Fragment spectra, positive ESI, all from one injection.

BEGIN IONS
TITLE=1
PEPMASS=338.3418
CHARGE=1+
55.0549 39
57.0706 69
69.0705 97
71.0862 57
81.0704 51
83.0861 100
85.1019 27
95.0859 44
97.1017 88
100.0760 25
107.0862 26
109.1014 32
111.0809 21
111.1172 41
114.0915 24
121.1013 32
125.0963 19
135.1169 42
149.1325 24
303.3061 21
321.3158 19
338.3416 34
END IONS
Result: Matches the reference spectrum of FA 22:1 amide: C22H43NO, ion [M+H]+. The chain is known only by its carbons and double bonds. Elutes at 665 s.
Peak assignments: 55.0549: C4H7+ | 57.0706: C4H9+ | 69.0705: C5H9+ | 71.0862: C5H11+ | 81.0704: C6H9+ | 83.0861: C6H11+ | 85.1019: C6H13+ | 95.0859: C7H11+ | 97.1017: C7H13+ | 100.0760: C5H10NO+ | 107.0862: C8H11+ | 109.1014: C8H13+ | 111.0809: C7H11O+ | 111.1172: C8H15+ | 114.0915: C6H12NO+ | 121.1013: C9H13+ | 125.0963: C8H13O+ | 135.1169: C10H15+ | 149.1325: C11H17+ | 303.3061: C22H39+ (H2O + NH3 lost) | 321.3158: C22H41O+ (NH3 lost) | 338.3416: precursor

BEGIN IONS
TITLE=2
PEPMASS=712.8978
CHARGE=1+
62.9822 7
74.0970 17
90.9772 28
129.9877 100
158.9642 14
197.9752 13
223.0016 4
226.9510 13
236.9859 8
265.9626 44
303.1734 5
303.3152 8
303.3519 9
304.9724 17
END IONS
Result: No confident match or formula. Elutes at 786 s.

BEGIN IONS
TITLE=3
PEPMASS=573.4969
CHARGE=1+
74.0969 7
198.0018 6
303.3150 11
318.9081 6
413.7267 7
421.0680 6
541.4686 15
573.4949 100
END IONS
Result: No annotation. Elutes at 742 s.

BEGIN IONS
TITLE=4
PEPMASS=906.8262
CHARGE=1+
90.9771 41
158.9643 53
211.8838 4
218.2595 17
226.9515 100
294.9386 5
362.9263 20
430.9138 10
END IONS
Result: No confident match or formula. Elutes at 765 s.

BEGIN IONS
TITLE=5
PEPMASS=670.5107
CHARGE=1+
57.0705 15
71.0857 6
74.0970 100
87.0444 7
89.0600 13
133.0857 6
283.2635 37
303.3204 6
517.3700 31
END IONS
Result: Composition C34H72NO11+; not identified further. Estimated probability 0.91. Elutes at 662 s.
Peak assignments: 57.0705: C4H9+ | 71.0857: C5H11+ | 87.0444: C4H7O2+ | 89.0600: C4H9O2+ | 133.0857: C6H13O3+ | 283.2635: C18H35O2+

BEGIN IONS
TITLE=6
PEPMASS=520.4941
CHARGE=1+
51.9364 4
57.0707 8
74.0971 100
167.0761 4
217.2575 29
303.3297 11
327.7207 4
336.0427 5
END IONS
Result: Unassigned. Elutes at 721 s.

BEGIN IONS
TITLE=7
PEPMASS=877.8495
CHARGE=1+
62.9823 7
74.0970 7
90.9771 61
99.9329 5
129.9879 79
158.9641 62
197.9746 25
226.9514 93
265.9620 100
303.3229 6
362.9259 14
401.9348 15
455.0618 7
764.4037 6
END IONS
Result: Unknown. Elutes at 778 s.

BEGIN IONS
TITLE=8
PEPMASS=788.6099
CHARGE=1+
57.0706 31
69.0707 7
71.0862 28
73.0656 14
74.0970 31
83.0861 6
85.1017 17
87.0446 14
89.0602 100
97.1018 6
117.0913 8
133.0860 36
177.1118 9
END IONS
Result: Composition C40H86NO13+; not identified further. Estimated probability 0.99. Elutes at 677 s.
Peak assignments: 57.0706: C4H9+ | 69.0707: C5H9+ | 71.0862: C5H11+ | 73.0656: C4H9O+ | 83.0861: C6H11+ | 85.1017: C6H13+ | 87.0446: C4H7O2+ | 89.0602: C4H9O2+ | 97.1018: C7H13+ | 117.0913: C6H13O2+ | 133.0860: C6H13O3+ | 177.1118: C8H17O4+

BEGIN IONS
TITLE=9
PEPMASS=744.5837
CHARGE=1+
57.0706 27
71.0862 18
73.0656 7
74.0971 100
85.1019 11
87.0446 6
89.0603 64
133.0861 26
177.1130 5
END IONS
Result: Composition C38H82NO12+; not identified further. Estimated probability 0.92. Elutes at 678 s.
Peak assignments: 57.0706: C4H9+ | 71.0862: C5H11+ | 73.0656: C4H9O+ | 85.1019: C6H13+ | 87.0446: C4H7O2+ | 89.0603: C4H9O2+ | 133.0861: C6H13O3+ | 177.1130: C8H17O4+

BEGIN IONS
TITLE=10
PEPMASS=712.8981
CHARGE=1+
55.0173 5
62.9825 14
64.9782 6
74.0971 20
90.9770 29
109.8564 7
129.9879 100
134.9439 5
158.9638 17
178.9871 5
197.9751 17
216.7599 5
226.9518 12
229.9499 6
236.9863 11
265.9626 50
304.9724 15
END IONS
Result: No confident match or formula. Elutes at 760 s.

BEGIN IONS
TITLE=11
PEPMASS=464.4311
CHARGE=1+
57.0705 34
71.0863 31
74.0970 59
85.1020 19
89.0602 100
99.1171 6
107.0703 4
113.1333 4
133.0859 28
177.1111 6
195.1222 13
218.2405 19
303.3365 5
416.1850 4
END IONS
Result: Composition C26H58NO5+; not identified further. Estimated probability 0.96. Elutes at 716 s.
Peak assignments: 57.0705: C4H9+ | 71.0863: C5H11+ | 85.1020: C6H13+ | 99.1171: C7H15+ | 107.0703: C4H11O3+ | 113.1333: C8H17+

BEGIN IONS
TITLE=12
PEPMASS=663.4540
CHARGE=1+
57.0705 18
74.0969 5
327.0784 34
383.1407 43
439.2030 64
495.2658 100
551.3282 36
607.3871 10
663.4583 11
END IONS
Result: No confident match or formula. Elutes at 703 s.

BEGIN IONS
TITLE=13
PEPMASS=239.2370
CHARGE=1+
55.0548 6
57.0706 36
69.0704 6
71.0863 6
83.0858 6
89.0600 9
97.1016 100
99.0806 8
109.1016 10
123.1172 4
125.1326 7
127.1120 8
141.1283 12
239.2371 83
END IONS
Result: Composition C16H31O+; not identified further. Estimated probability 0.99. Elutes at 655 s.
Peak assignments: 55.0548: C4H7+ | 57.0706: C4H9+ | 69.0704: C5H9+ | 71.0863: C5H11+ | 83.0858: C6H11+ | 97.1016: C7H13+ | 99.0806: C6H11O+ | 109.1016: C8H13+ | 123.1172: C9H15+ | 125.1326: C9H17+ | 127.1120: C8H15O+ | 141.1283: C9H17O+ (C7H14 lost) | 239.2371: precursor

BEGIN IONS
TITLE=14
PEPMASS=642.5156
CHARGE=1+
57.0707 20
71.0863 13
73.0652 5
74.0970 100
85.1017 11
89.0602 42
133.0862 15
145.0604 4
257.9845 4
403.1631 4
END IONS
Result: Composition C33H72NO10+; not identified further. Class: Organooxygen compounds. Estimated probability 0.99. Elutes at 667 s.
Peak assignments: 57.0707: C4H9+ | 71.0863: C5H11+ | 73.0652: C4H9O+ | 85.1017: C6H13+ | 89.0602: C4H9O2+ | 133.0862: C6H13O3+

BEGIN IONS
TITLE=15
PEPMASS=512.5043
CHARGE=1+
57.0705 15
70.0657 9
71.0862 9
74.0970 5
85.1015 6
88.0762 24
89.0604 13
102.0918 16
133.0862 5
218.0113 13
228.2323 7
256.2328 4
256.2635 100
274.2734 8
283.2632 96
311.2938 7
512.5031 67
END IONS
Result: Composition C32H66NO3+; not identified further. Estimated probability 0.99. Elutes at 725 s.
Peak assignments: 57.0705: C4H9+ | 70.0657: C4H8N+ | 71.0862: C5H11+ | 74.0970: C4H12N+ | 85.1015: C6H13+ | 88.0762: C4H10NO+ | 102.0918: C5H12NO+ | 228.2323: C14H30NO+ | 256.2635: C16H34NO+ | 283.2632: C18H35O2+ | 512.5031: precursor

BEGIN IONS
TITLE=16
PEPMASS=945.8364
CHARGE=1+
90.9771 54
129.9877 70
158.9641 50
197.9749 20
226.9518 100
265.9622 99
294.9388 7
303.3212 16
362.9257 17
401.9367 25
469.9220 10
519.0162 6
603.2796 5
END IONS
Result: No annotation. Elutes at 793 s.

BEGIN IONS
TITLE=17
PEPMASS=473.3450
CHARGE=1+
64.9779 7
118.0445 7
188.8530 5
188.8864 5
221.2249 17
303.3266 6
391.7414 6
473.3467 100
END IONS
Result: Not annotated. Elutes at 768 s.

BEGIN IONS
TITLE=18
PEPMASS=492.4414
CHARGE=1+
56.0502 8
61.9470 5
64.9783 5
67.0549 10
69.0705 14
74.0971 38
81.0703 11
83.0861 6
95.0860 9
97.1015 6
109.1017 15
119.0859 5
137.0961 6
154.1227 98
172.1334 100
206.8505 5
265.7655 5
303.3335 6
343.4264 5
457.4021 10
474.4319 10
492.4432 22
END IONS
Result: Tentative composition C31H58NO3+. Estimated probability 0.87. Elutes at 722 s.
Peak assignments: 56.0502: C3H6N+ | 67.0549: C5H7+ | 69.0705: C5H9+ | 74.0971: C4H12N+ | 81.0703: C6H9+ | 83.0861: C6H11+ | 95.0860: C7H11+ | 97.1015: C7H13+ | 109.1017: C8H13+ | 119.0859: C9H11+ | 137.0961: C9H13O+ | 154.1227: C9H16NO+ | 172.1334: C9H18NO2+ | 474.4319: C31H56NO2+ (H2O lost) | 492.4432: precursor

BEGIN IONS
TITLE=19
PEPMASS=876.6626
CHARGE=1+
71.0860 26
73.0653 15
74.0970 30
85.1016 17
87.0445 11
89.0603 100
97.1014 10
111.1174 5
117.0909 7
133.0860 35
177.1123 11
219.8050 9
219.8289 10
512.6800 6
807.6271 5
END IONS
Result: Composition C44H94NO15+; not identified further. Estimated probability 0.92. Elutes at 676 s.
Peak assignments: 71.0860: C5H11+ | 73.0653: C4H9O+ | 85.1016: C6H13+ | 87.0445: C4H7O2+ | 89.0603: C4H9O2+ | 97.1014: C7H13+ | 111.1174: C8H15+ | 117.0909: C6H13O2+ | 133.0860: C6H13O3+ | 177.1123: C8H17O4+

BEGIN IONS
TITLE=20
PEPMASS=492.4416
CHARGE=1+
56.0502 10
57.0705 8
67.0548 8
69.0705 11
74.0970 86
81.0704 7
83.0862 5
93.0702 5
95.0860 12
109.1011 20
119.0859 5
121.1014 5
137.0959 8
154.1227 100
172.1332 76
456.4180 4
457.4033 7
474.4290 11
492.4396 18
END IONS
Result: Tentative composition C31H58NO3+. Estimated probability 0.87. Elutes at 697 s.
Peak assignments: 56.0502: C3H6N+ | 57.0705: C4H9+ | 67.0548: C5H7+ | 69.0705: C5H9+ | 74.0970: C4H12N+ | 81.0704: C6H9+ | 83.0862: C6H11+ | 93.0702: C7H9+ | 95.0860: C7H11+ | 109.1011: C8H13+ | 119.0859: C9H11+ | 121.1014: C9H13+ | 137.0959: C9H13O+ | 154.1227: C9H16NO+ | 172.1332: C9H18NO2+ | 492.4396: precursor

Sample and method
MS platform: Q Exactive HF
Run type: blank
Study: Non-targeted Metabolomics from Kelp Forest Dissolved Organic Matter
